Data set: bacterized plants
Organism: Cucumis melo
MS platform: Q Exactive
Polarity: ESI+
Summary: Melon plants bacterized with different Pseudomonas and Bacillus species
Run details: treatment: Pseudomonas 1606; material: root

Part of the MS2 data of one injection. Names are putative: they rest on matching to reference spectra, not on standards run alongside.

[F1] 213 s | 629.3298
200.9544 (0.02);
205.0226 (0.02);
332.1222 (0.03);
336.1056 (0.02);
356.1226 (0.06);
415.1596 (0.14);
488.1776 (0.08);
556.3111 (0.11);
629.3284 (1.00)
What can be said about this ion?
Unknown.

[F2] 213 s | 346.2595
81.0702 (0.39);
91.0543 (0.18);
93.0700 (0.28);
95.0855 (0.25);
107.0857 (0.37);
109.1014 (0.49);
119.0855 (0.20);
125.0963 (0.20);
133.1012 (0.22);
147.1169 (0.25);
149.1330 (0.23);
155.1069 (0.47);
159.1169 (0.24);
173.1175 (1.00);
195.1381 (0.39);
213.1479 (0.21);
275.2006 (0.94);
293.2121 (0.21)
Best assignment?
Ion C18H36NO5+, likely [M+NH4]+ of C18H32O5; structure open. Class: Fatty Acyls. Confidence 0.99.
Annotated peaks: 81.0702 = C6H9+ | 91.0543 = C7H7+ | 93.0700 = C7H9+ | 95.0855 = C7H11+ | 107.0857 = C8H11+ | 109.1014 = C8H13+ | 119.0855 = C9H11+ | 125.0963 = C8H13O+ | 133.1012 = C10H13+ | 147.1169 = C11H15+ | 149.1330 = C11H17+ | 155.1069 = C9H15O2+ | 159.1169 = C12H15+ | 173.1175 = C9H17O3+ | 213.1479 = C12H21O3+ | 275.2006 = C18H27O2+ (H9NO3 lost) | 293.2121 = C18H29O3+ (2 H2O + NH3 lost)

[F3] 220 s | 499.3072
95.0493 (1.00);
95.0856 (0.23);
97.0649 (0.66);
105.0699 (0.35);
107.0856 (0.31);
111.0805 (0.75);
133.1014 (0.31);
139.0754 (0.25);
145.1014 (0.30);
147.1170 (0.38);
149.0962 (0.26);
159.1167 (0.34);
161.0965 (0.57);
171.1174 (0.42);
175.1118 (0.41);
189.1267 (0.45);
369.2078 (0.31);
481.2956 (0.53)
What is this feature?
Composition C30H43O6+; not identified further. Class: Steroids and steroid derivatives. Confidence 1.00.
Annotated peaks: 95.0493 = C6H7O+ | 95.0856 = C7H11+ | 97.0649 = C6H9O+ | 105.0699 = C8H9+ | 107.0856 = C8H11+ | 111.0805 = C7H11O+ | 133.1014 = C10H13+ | 139.0754 = C8H11O2+ | 145.1014 = C11H13+ | 147.1170 = C11H15+ | 149.0962 = C10H13O+ | 159.1167 = C12H15+ | 161.0965 = C11H13O+ | 171.1174 = C13H15+ | 175.1118 = C12H15O+ | 189.1267 = C13H17O+ | 369.2078 = C23H29O4+ | 481.2956 = C30H41O5+ (H2O lost)

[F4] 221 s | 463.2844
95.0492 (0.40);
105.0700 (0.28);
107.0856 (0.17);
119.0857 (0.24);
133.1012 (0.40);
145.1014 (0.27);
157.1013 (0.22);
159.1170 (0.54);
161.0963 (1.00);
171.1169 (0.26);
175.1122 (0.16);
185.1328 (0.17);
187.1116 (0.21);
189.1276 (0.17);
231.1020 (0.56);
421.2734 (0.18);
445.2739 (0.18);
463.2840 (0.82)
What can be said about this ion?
Composition C30H39O4+; not identified further. Confidence 0.90.
Annotated peaks: 95.0492 = C6H7O+ | 105.0700 = C8H9+ | 107.0856 = C8H11+ | 119.0857 = C9H11+ | 133.1012 = C10H13+ | 145.1014 = C11H13+ | 157.1013 = C12H13+ | 159.1170 = C12H15+ | 161.0963 = C11H13O+ | 171.1169 = C13H15+ | 175.1122 = C12H15O+ | 185.1328 = C14H17+ | 187.1116 = C13H15O+ | 189.1276 = C13H17O+ | 231.1020 = C14H15O3+ | 421.2734 = C28H37O3+ (C2H2O lost) | 445.2739 = C30H37O3+ (H2O lost) | 463.2840 = precursor

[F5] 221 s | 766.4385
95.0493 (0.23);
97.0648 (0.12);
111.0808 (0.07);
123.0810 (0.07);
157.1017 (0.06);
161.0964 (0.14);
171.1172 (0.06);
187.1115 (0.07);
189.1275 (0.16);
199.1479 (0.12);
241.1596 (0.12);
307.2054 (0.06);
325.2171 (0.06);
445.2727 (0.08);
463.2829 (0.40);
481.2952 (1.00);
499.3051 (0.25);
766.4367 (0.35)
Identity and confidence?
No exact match. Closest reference: Cucurbitacin B 2-O-beta-D-glucoside, CC(=O)OC(C)(C)C=CC(=O)C(C)(O)C1C(O)CC2(C)C3CC=C4C(CC(OC5OC(CO)C(O)C(O)C5O)C(=O)C4(C)C)C3(C)C(=O)CC12C ([M+NH4]+ 738.4059), shifted by +28.0313 (+C2H4). Formula C40H60O13, [M+NH4]+. Treat the relationship as a lead only.
Annotated peaks: 95.0493 = C6H7O+ | 97.0648 = C6H9O+ | 111.0808 = C7H11O+ | 123.0810 = C8H11O+ | 157.1017 = C12H13+ | 161.0964 = C11H13O+ | 171.1172 = C13H15+ | 187.1115 = C13H15O+ | 189.1275 = C13H17O+ | 199.1479 = C15H19+ | 241.1596 = C17H21O+ | 325.2171 = C22H29O2+ | 481.2952 = C30H41O5+ | 499.3051 = C30H43O6+ | 766.4367 = precursor

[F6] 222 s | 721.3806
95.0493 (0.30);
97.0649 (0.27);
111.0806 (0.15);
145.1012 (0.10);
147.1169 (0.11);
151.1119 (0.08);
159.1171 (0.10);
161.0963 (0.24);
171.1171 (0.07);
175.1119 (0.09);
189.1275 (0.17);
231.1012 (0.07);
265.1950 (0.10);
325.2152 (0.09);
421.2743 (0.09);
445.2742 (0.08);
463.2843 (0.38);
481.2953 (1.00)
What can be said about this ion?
Neutral formula C38H56O13 ([M+H]+); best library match Cucurbitacin B 2-O-beta-D-glucoside, SMILES OC1C(O)C(CO)OC(OC2CC3C(=CCC4C3(C)C(=O)CC3(C)C(C(C)(O)C(=O)C=CC(C)(C)OC(C)=O)C(O)CC43C)C(C)(C)C2=O)C1O. No standard was run, so an isomer is possible. (Lipids and lipid-like molecules / Steroids and steroid derivatives).
Annotated peaks: 95.0493 = C6H7O+ | 97.0649 = C6H9O+ | 111.0806 = C7H11O+ | 145.1012 = C11H13+ | 147.1169 = C11H15+ | 151.1119 = C10H15O+ | 159.1171 = C12H15+ | 161.0963 = C11H13O+ | 171.1171 = C13H15+ | 175.1119 = C12H15O+ | 189.1275 = C13H17O+ | 231.1012 = C14H15O3+ | 265.1950 = C20H25+ | 325.2152 = C22H29O2+ | 421.2743 = C28H37O3+ | 463.2843 = C30H39O4+ | 481.2953 = C30H41O5+

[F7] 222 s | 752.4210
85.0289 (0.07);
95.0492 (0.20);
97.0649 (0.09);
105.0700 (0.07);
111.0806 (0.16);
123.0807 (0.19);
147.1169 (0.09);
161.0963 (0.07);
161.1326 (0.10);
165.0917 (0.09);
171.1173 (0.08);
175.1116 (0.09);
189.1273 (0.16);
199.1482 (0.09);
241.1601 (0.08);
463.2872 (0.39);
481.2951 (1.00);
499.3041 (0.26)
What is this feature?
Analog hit: Cucurbitacin B 2-O-beta-D-glucoside | CC(=O)OC(C)(C)C=CC(=O)C(C)(O)C1C(O)CC2(C)C3CC=C4C(CC(OC5OC(CO)C(O)C(O)C5O)C(=O)C4(C)C)C3(C)C(=O)CC12C | [M+NH4]+ | delta +14.0157 | +CH2. Formula C39H58O13, [M+NH4]+. The scaffold is a hypothesis.
Annotated peaks: 95.0492 = C6H7O+ | 97.0649 = C6H9O+ | 105.0700 = C8H9+ | 111.0806 = C7H11O+ | 123.0807 = C8H11O+ | 147.1169 = C11H15+ | 161.0963 = C11H13O+ | 161.1326 = C12H17+ | 171.1173 = C13H15+ | 175.1116 = C12H15O+ | 189.1273 = C13H17O+ | 199.1482 = C15H19+ | 241.1601 = C17H21O+ | 481.2951 = C30H41O5+ | 499.3041 = C30H43O6+

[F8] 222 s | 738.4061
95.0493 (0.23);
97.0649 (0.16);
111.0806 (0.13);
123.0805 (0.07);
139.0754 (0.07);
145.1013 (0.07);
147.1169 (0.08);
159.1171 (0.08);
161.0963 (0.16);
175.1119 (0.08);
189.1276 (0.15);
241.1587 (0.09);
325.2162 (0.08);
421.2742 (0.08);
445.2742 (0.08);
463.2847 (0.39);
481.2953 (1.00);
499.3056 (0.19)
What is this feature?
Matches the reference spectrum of Cucurbitacin B 2-O-beta-D-glucoside. Formula C38H56O13, ion [M+NH4]+, structure CC(=O)OC(C)(C)C=CC(=O)C(C)(O)C1C(O)CC2(C)C3CC=C4C(CC(OC5OC(CO)C(O)C(O)C5O)C(=O)C4(C)C)C3(C)C(=O)CC12C. Isomers are not excluded. Class: Lipids and lipid-like molecules / Steroids and steroid derivatives.
Annotated peaks: 95.0493 = C6H7O+ | 97.0649 = C6H9O+ | 111.0806 = C7H11O+ | 123.0805 = C8H11O+ | 139.0754 = C8H11O2+ | 145.1013 = C11H13+ | 147.1169 = C11H15+ | 159.1171 = C12H15+ | 161.0963 = C11H13O+ | 175.1119 = C12H15O+ | 189.1276 = C13H17O+ | 241.1587 = C17H21O+ | 325.2162 = C22H29O2+ | 421.2742 = C28H37O3+ | 481.2953 = C30H41O5+

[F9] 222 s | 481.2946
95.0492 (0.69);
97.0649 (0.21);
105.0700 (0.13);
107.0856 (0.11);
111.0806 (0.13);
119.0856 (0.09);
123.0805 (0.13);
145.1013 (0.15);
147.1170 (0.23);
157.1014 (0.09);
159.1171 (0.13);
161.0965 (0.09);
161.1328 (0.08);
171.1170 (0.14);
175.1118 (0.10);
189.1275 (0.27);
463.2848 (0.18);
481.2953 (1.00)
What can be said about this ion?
Composition C30H41O5+; not identified further. Class: Steroids and steroid derivatives. Possibly formed in the source. Confidence 1.00.
Annotated peaks: 95.0492 = C6H7O+ | 97.0649 = C6H9O+ | 105.0700 = C8H9+ | 107.0856 = C8H11+ | 111.0806 = C7H11O+ | 119.0856 = C9H11+ | 123.0805 = C8H11O+ | 145.1013 = C11H13+ | 147.1170 = C11H15+ | 157.1014 = C12H13+ | 159.1171 = C12H15+ | 161.0965 = C11H13O+ | 161.1328 = C12H17+ | 171.1170 = C13H15+ | 175.1118 = C12H15O+ | 189.1275 = C13H17O+ | 463.2848 = C30H39O4+ (H2O lost) | 481.2953 = precursor

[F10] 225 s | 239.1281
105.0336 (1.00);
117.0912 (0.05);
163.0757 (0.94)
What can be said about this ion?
Ion C13H19O4+, likely [M+H]+ of C13H18O4; structure open. Class: Benzene and substituted derivatives. Confidence 0.97.
Annotated peaks: 105.0336 = C7H5O+ | 117.0912 = C6H13O2+ | 163.0757 = C10H11O2+ (C3H8O2 lost)

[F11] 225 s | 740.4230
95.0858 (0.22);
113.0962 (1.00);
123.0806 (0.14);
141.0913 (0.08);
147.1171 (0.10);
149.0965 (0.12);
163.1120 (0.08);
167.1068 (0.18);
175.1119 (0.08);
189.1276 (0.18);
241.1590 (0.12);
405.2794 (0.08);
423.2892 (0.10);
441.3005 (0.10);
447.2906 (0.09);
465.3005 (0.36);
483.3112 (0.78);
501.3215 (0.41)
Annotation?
Ion C38H62NO13+, likely [M+NH4]+ of C38H58O13; structure open. Class: Steroids and steroid derivatives. Confidence 0.99.
Annotated peaks: 95.0858 = C7H11+ | 113.0962 = C7H13O+ | 123.0806 = C8H11O+ | 141.0913 = C8H13O2+ | 147.1171 = C11H15+ | 149.0965 = C10H13O+ | 163.1120 = C11H15O+ | 167.1068 = C10H15O2+ | 175.1119 = C12H15O+ | 189.1276 = C13H17O+ | 241.1590 = C17H21O+ | 405.2794 = C28H37O2+ | 423.2892 = C28H39O3+ | 441.3005 = C28H41O4+ | 483.3112 = C30H43O5+ | 501.3215 = C30H45O6+
Ranked candidates for C38H58O13 [M+NH4]+: Arvenin II, CC(=O)OC(C)(C)CCC(=O)C(C)(O)C1C(O)CC2(C)C3CC=C4C(CC(OC5OC(CO)C(O)C(O)C5O)C(=O)C4(C)C)C3(C)C(=O)CC12C (0.26) | other (0.74)

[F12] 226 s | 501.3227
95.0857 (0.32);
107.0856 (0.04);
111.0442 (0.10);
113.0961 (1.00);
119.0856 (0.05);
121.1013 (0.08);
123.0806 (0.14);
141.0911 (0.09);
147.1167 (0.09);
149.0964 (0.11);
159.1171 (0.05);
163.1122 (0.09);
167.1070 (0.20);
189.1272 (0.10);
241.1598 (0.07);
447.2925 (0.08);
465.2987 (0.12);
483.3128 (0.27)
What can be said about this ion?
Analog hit: Cucurbitacin IIb | CC(C)(O)CCC(=O)C(C)(O)C1C(O)CC2(C)C3CC=C4C(CC(O)C(O)C4(C)C)C3(C)C(=O)CC12C | [M+H-H2O]+ | delta -2.0157 | -H2. Ion formula C30H45O6+. The link is tentative. Co-elutes with F11, which gives this ion as a fragment: possibly formed in the source.
Annotated peaks: 95.0857 = C7H11+ | 107.0856 = C8H11+ | 111.0442 = C6H7O2+ | 113.0961 = C7H13O+ | 119.0856 = C9H11+ | 121.1013 = C9H13+ | 123.0806 = C8H11O+ | 141.0911 = C8H13O2+ | 149.0964 = C10H13O+ | 159.1171 = C12H15+ | 163.1122 = C11H15O+ | 167.1070 = C10H15O2+ | 189.1272 = C13H17O+ | 241.1598 = C17H21O+ | 447.2925 = C30H39O3+ (3 H2O lost) | 465.2987 = C30H41O4+ (2 H2O lost) | 483.3128 = C30H43O5+ (H2O lost)

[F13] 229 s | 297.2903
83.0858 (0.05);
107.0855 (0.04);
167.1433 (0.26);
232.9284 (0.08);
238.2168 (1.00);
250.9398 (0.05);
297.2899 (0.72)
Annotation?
Composition C18H37N2O+; not identified further. Confidence 1.00.
Annotated peaks: 83.0858 = C6H11+ | 107.0855 = C8H11+ | 167.1433 = C11H19O+ | 238.2168 = C15H28NO+ (C3H9N lost) | 297.2899 = precursor

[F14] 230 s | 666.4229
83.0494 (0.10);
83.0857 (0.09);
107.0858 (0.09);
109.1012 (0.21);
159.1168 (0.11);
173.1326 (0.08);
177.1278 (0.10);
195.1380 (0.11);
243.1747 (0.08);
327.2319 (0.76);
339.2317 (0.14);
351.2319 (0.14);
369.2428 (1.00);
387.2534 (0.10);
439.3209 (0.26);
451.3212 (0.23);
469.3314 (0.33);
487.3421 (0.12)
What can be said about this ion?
Ion C36H60NO10+, likely [M+NH4]+ of C36H56O10; structure open. Confidence 0.92.
Annotated peaks: 83.0494 = C5H7O+ | 83.0857 = C6H11+ | 107.0858 = C8H11+ | 109.1012 = C8H13+ | 159.1168 = C12H15+ | 173.1326 = C13H17+ | 177.1278 = C12H17O+ | 195.1380 = C12H19O2+ | 243.1747 = C17H23O+ | 327.2319 = C22H31O2+ | 339.2317 = C23H31O2+ | 351.2319 = C24H31O2+ | 369.2428 = C24H33O3+ | 387.2534 = C24H35O4+ | 439.3209 = C29H43O3+ | 469.3314 = C30H45O4+ | 487.3421 = C30H47O5+

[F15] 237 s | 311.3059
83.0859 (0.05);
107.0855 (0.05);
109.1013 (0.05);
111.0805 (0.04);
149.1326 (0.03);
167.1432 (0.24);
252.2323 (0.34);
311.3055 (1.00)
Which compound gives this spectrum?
Composition C19H39N2O+; not identified further. Confidence 0.95.
Annotated peaks: 83.0859 = C6H11+ | 107.0855 = C8H11+ | 109.1013 = C8H13+ | 111.0805 = C7H11O+ | 149.1326 = C11H17+ | 167.1432 = C11H19O+ | 252.2323 = C16H30NO+ (C3H9N lost) | 311.3055 = precursor

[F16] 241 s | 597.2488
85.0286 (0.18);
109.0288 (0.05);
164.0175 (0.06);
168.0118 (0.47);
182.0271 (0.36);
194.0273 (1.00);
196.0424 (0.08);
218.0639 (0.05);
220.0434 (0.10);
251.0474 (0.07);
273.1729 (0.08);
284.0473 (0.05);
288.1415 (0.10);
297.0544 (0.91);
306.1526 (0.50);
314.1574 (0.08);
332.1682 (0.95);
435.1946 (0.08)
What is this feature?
Unknown.

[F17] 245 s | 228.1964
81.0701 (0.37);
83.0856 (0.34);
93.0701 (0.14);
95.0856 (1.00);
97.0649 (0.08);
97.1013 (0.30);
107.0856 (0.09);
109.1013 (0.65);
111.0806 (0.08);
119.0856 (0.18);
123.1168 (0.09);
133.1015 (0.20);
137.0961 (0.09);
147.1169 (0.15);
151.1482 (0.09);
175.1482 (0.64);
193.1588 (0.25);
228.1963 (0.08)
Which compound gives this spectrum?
Composition C13H26NO2+; not identified further. Class: Fatty Acyls. Confidence 1.00.
Annotated peaks: 81.0701 = C6H9+ | 83.0856 = C6H11+ | 93.0701 = C7H9+ | 95.0856 = C7H11+ | 97.0649 = C6H9O+ | 97.1013 = C7H13+ | 107.0856 = C8H11+ | 109.1013 = C8H13+ | 111.0806 = C7H11O+ | 119.0856 = C9H11+ | 123.1168 = C9H15+ | 133.1015 = C10H13+ (C3H13NO2 lost) | 147.1169 = C11H15+ (C2H11NO2 lost) | 151.1482 = C11H19+ (C2H7NO2 lost) | 175.1482 = C13H19+ (2 H2O + NH3 lost) | 193.1588 = C13H21O+ (H2O + NH3 lost) | 228.1963 = precursor

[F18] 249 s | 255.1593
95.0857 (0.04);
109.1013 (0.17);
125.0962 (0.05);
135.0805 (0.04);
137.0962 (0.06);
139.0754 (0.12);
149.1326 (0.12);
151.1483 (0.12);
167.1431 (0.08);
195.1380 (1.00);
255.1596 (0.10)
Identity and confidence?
Composition C14H23O4+; not identified further. Confidence 0.99.
Annotated peaks: 95.0857 = C7H11+ | 109.1013 = C8H13+ | 125.0962 = C8H13O+ | 135.0805 = C9H11O+ | 137.0962 = C9H13O+ | 139.0754 = C8H11O2+ | 149.1326 = C11H17+ | 151.1483 = C11H19+ | 167.1431 = C11H19O+ (C3H4O3 lost) | 195.1380 = C12H19O2+ (C2H4O2 lost) | 255.1596 = precursor

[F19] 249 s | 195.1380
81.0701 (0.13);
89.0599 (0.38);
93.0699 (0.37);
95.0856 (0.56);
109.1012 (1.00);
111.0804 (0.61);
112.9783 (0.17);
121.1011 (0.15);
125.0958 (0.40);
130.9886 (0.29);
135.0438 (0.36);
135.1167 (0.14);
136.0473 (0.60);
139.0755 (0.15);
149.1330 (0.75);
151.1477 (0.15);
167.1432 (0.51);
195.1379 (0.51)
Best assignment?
Composition C12H19O2+; not identified further. Confidence 1.00.
Annotated peaks: 81.0701 = C6H9+ | 93.0699 = C7H9+ | 95.0856 = C7H11+ | 109.1012 = C8H13+ (C4H6O2 lost) | 111.0804 = C7H11O+ (C5H8O lost) | 121.1011 = C9H13+ (C3H6O2 lost) | 125.0958 = C8H13O+ (C4H6O lost) | 135.1167 = C10H15+ (C2H4O2 lost) | 139.0755 = C8H11O2+ (C4H8 lost) | 149.1330 = C11H17+ (CH2O2 lost) | 151.1477 = C11H19+ (CO2 lost) | 167.1432 = C11H19O+ (CO lost) | 195.1379 = precursor

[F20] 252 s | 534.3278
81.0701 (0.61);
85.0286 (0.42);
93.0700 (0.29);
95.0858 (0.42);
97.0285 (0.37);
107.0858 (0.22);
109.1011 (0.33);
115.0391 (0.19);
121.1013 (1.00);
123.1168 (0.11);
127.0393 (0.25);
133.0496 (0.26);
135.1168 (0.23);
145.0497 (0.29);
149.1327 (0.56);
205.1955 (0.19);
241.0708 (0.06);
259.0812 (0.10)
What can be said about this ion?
Ion C26H48NO10+, likely [M+NH4]+ of C26H44O10; structure open. Class: Prenol lipids. Confidence 1.00.
Annotated peaks: 81.0701 = C6H9+ | 85.0286 = C4H5O2+ | 93.0700 = C7H9+ | 95.0858 = C7H11+ | 97.0285 = C5H5O2+ | 107.0858 = C8H11+ | 109.1011 = C8H13+ | 115.0391 = C5H7O3+ | 121.1013 = C9H13+ | 123.1168 = C9H15+ | 127.0393 = C6H7O3+ | 133.0496 = C5H9O4+ | 135.1168 = C10H15+ | 145.0497 = C6H9O4+ | 149.1327 = C11H17+ | 205.1955 = C15H25+ | 241.0708 = C11H13O6+ | 259.0812 = C11H15O7+
Ranked candidates for C26H44O10 [M+NH4]+: CC1CCC(C(C)(C)OC2OC(COC3OCC(O)C(O)C3O)C(O)C(O)C2O)CC2=C1CCC2C (0.08) | C=CC(C)(CCC=C(C)CCC=C(C)C)OC1OC(COC2OCC(O)C(O)C2O)C(O)C(O)C1O (in silico) (0.04) | other (0.88)

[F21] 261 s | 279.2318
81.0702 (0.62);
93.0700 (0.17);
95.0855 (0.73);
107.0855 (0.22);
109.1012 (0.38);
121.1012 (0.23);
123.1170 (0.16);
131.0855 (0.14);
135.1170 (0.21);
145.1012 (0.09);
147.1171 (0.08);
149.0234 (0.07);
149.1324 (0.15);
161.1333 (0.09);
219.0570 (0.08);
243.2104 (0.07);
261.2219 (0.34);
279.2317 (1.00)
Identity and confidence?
Tentative: FA 18:3 (C18H30O2, [M+H]+). Compound class: fatty acid.
Annotated peaks: 81.0702 = C6H9+ | 93.0700 = C7H9+ | 95.0855 = C7H11+ | 107.0855 = C8H11+ | 109.1012 = C8H13+ | 121.1012 = C9H13+ | 123.1170 = C9H15+ | 131.0855 = C10H11+ | 135.1170 = C10H15+ | 145.1012 = C11H13+ | 147.1171 = C11H15+ | 149.1324 = C11H17+ | 261.2219 = C18H29O+ (H2O lost) | 279.2317 = precursor

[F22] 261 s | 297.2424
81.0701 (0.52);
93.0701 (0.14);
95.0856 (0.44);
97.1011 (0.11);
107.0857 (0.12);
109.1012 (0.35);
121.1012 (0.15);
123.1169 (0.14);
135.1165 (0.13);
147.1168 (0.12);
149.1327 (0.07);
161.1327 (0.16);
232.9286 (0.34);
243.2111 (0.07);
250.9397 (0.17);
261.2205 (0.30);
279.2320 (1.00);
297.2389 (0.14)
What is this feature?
Composition C18H33O3+; not identified further. Confidence 1.00.
Annotated peaks: 81.0701 = C6H9+ | 93.0701 = C7H9+ | 95.0856 = C7H11+ | 97.1011 = C7H13+ | 107.0857 = C8H11+ | 109.1012 = C8H13+ | 121.1012 = C9H13+ | 123.1169 = C9H15+ | 135.1165 = C10H15+ | 147.1168 = C11H15+ | 149.1327 = C11H17+ | 161.1327 = C12H17+ | 243.2111 = C18H27+ (3 H2O lost) | 261.2205 = C18H29O+ (2 H2O lost) | 279.2320 = C18H31O2+ (H2O lost)

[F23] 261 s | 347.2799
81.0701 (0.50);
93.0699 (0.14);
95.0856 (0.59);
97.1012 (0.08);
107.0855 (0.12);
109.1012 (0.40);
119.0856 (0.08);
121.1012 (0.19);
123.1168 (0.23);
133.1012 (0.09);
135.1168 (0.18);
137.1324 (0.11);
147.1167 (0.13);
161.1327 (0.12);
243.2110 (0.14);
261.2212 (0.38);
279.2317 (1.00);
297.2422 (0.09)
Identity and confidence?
Ion C19H39O5+, likely [M+H]+ of C19H38O5; structure open. Class: Fatty Acyls. Confidence 1.00.
Annotated peaks: 81.0701 = C6H9+ | 93.0699 = C7H9+ | 95.0856 = C7H11+ | 97.1012 = C7H13+ | 107.0855 = C8H11+ | 109.1012 = C8H13+ | 119.0856 = C9H11+ | 121.1012 = C9H13+ | 123.1168 = C9H15+ | 133.1012 = C10H13+ | 135.1168 = C10H15+ | 137.1324 = C10H17+ | 147.1167 = C11H15+ | 161.1327 = C12H17+ | 243.2110 = C18H27+ | 261.2212 = C18H29O+ (CH10O4 lost) | 279.2317 = C18H31O2+ (CH8O3 lost) | 297.2422 = C18H33O3+ (CH6O2 lost)
Ranked candidates for C19H38O5 [M+H]+: methyl 9,10,18-trihydroxyoctadecanoate, COC(=O)CCCCCCCC(O)C(O)CCCCCCCCO (0.04) | 9,18-dihydroxy-10-methoxyoctadecanoic acid, COC(CCCCCCCCO)C(O)CCCCCCCC(=O)O (0.04) | 10,18-dihydroxy-9-methoxyoctadecanoic acid, COC(CCCCCCCC(=O)O)C(O)CCCCCCCCO (0.04) | other (0.88)

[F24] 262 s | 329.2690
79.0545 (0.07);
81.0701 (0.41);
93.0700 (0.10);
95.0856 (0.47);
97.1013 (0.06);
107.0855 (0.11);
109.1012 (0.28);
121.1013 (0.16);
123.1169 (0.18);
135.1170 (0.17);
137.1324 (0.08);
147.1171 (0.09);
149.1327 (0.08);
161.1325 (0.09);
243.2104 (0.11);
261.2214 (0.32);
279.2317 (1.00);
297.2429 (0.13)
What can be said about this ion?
Level 3: related to the [M+H]+ ion of 8-hydroxy-8-(3-octyloxiran-2-yl)octanoic acid, CCCCCCCCC1OC1C(O)CCCCCCC(=O)O, with +CH2 (+14.0157 Da). So [M+H]+ of C19H36O4. The link is tentative.
Annotated peaks: 79.0545 = C6H7+ | 81.0701 = C6H9+ | 93.0700 = C7H9+ | 95.0856 = C7H11+ | 97.1013 = C7H13+ | 107.0855 = C8H11+ | 109.1012 = C8H13+ | 121.1013 = C9H13+ | 123.1169 = C9H15+ | 135.1170 = C10H15+ | 137.1324 = C10H17+ | 147.1171 = C11H15+ | 149.1327 = C11H17+ | 161.1325 = C12H17+ | 243.2104 = C18H27+ (CH10O4 lost) | 261.2214 = C18H29O+ (CH8O3 lost) | 279.2317 = C18H31O2+ (CH6O2 lost)

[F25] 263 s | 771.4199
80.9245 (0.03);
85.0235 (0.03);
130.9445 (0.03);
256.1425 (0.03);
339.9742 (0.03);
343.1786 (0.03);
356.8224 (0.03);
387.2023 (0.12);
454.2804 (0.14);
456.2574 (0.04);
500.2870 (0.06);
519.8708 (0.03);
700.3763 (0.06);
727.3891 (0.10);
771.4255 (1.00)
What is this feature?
No annotation.

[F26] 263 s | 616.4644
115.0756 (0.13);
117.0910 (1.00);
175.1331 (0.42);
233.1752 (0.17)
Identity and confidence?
[M+NH4]+ of C30H62O11: PPG (10), CC(O)COC(C)COC(C)COC(C)COC(C)COC(C)COC(C)COC(C)COC(C)COC(C)CO, or an isomer much like it. Class: Organooxygen compounds. Confidence 0.94.
Annotated peaks: 115.0756 = C6H11O2+ | 117.0910 = C6H13O2+ | 175.1331 = C9H19O3+ | 233.1752 = C12H25O4+
Ranked candidates for C30H62O11 [M+NH4]+: PPG (10), CC(O)COC(C)COC(C)COC(C)COC(C)COC(C)COC(C)COC(C)COC(C)COC(C)CO (0.48) | CC(O)COC(C)COC(C)COC(C)COC(C)COCC(C)OCC(C)OCC(C)OCC(C)OCC(C)O (0.10) | other (0.42)

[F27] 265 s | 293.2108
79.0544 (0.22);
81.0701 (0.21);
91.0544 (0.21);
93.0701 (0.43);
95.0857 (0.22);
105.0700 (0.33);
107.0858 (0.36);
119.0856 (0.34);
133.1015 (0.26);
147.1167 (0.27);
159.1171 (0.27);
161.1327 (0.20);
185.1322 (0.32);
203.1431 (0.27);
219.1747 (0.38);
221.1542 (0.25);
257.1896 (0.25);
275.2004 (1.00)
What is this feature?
Composition C18H29O3+; not identified further. Confidence 1.00.
Annotated peaks: 79.0544 = C6H7+ | 81.0701 = C6H9+ | 91.0544 = C7H7+ | 93.0701 = C7H9+ | 95.0857 = C7H11+ | 105.0700 = C8H9+ | 107.0858 = C8H11+ | 119.0856 = C9H11+ | 133.1015 = C10H13+ | 147.1167 = C11H15+ | 159.1171 = C12H15+ | 161.1327 = C12H17+ | 203.1431 = C14H19O+ (C4H10O2 lost) | 219.1747 = C15H23O+ (C3H6O2 lost) | 221.1542 = C14H21O2+ (C4H8O lost) | 257.1896 = C18H25O+ (2 H2O lost) | 275.2004 = C18H27O2+ (H2O lost)

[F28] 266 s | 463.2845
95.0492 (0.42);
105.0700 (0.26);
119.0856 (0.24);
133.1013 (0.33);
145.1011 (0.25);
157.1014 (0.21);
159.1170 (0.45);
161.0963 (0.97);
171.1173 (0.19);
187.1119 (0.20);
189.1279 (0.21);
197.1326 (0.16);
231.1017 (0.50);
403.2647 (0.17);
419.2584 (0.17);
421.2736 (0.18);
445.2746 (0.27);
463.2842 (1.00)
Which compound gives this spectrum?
Composition C30H39O4+; not identified further. Confidence 0.90.
Annotated peaks: 95.0492 = C6H7O+ | 105.0700 = C8H9+ | 119.0856 = C9H11+ | 133.1013 = C10H13+ | 145.1011 = C11H13+ | 157.1014 = C12H13+ | 159.1170 = C12H15+ | 161.0963 = C11H13O+ | 171.1173 = C13H15+ | 187.1119 = C13H15O+ | 189.1279 = C13H17O+ | 197.1326 = C15H17+ | 231.1017 = C14H15O3+ | 403.2647 = C28H35O2+ (C2H4O2 lost) | 419.2584 = C28H35O3+ (C2H4O lost) | 421.2736 = C28H37O3+ (C2H2O lost) | 445.2746 = C30H37O3+ (H2O lost) | 463.2842 = precursor

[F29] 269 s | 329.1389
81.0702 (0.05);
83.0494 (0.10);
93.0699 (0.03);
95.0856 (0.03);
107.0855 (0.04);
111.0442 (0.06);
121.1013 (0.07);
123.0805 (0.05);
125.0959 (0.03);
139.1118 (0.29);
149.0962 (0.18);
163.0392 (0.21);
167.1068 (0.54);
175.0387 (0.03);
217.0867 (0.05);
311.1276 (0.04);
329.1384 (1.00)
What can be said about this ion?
Composition C19H21O5+; not identified further. Class: Coumarins and derivatives. Confidence 1.00.
Annotated peaks: 81.0702 = C6H9+ | 83.0494 = C5H7O+ | 93.0699 = C7H9+ | 95.0856 = C7H11+ | 107.0855 = C8H11+ | 111.0442 = C6H7O2+ | 121.1013 = C9H13+ | 123.0805 = C8H11O+ | 125.0959 = C8H13O+ | 139.1118 = C9H15O+ | 149.0962 = C10H13O+ | 163.0392 = C9H7O3+ | 167.1068 = C10H15O2+ | 175.0387 = C10H7O3+ | 217.0867 = C13H13O3+ | 311.1276 = C19H19O4+ (H2O lost) | 329.1384 = precursor
